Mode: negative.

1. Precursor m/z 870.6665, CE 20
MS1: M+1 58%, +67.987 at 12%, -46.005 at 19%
# above 50% of base peak
824.661 [C48H90NO9-] 825.661
# 5-20%
826.675 [C48H92NO9-] 179.054 825.715 781.578 [C45H81O10-] 870.669 [precursor] 466.418 645.588 [C42H77O4-] 644.598 [C42H78NO3-] 645.543 [C41H73O5-] 783.601 [C45H83O10-] 503.348 862.630 860.636 152.993
# below 5%
782.578 [C44H80NO10-] 131.030 825.588 519.257 367.379 858.632 664.642 337.344 662.619 663.626 161.043
Result: Composition C49H92NO11-; not identified further. Retention 328 s.

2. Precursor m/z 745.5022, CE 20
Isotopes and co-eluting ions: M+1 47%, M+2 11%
# above 50% of base peak
281.249 [C18H33O2-] 509.289 [C24H46O9P-] 745.503 [precursor]
# 20-50%
510.295 253.214
# 5-20%
282.251 152.995 [C3H6O5P-] 227.032 [C6H12O7P-]
# below 5%
511.298 254.224 417.238
Result: Tentative composition C40H74O10P-. Retention 237 s.

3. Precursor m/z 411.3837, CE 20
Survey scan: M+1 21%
# above 50% of base peak
365.378 [C25H49O-] 411.387 [precursor]
# 20-50%
366.383
# 5-20%
363.366 [C25H47O-] 364.379
# below 5%
337.350 [C23H45O-] 176.989
Result: Composition C26H51O3-; not identified further. Retention 266 s.

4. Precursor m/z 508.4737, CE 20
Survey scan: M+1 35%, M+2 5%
# above 50% of base peak
130.087 [C6H12NO2-] 508.474 [precursor]
# 20-50%
464.481 [C31H62NO-]
# 5-20%
465.501
# below 5%
377.374 465.473
Result: Likely formula C32H63NO3 ([M-H]-, ion C32H62NO3-). Likely class: Carboxylic acids and derivatives. Retention 292 s.
Possible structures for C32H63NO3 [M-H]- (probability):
2-(hexacosanoylamino)-4-methylpentanoic acid, CCCCCCCCCCCCCCCCCCCCCCCCCC(=O)NC(CC(C)C)C(=O)O (in silico) 0.16
2-(hexacosanoylamino)-3-methylpentanoic acid, CCCCCCCCCCCCCCCCCCCCCCCCCC(=O)NC(C(=O)O)C(C)CC (in silico) 0.09
other 0.75

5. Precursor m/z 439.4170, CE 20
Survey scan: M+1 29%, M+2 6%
# above 50% of base peak
439.415 [precursor] 393.411 [C27H53O-]
# 5-20%
394.417 222.197 391.390
# below 5%
395.411 391.419 240.192 389.384
Result: Composition C28H55O3-; not identified further. Likely class: Fatty Acyls. Retention 295 s.

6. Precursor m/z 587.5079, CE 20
# above 50% of base peak
125.025 [C6H5O3-] 587.507 [precursor]
# 20-50%
543.516 [C37H67O2-]
# 5-20%
502.507 126.028 124.056
# below 5%
315.764 544.542 545.496 [C36H65O3-]
Result: Likely formula C38H68O4 ([M-H]-, ion C38H67O4-). Retention 362 s.
Possible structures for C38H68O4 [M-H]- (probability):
CCCCCCCCCCCCCCCCCCCCCCCCCCCCCCCC(=O)c1c(O)cc(O)cc1O (in silico) 0.10
other 0.90

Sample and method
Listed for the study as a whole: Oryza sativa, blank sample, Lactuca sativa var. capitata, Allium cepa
Mass spectrometer: Waters Xevo G2 Q-Tof
Run details: organism: Cucumis melo var. makuwa; tissue: leaf, stem; cultivar: Kintaro; growth med: soil (promix and vermiculite)
Study: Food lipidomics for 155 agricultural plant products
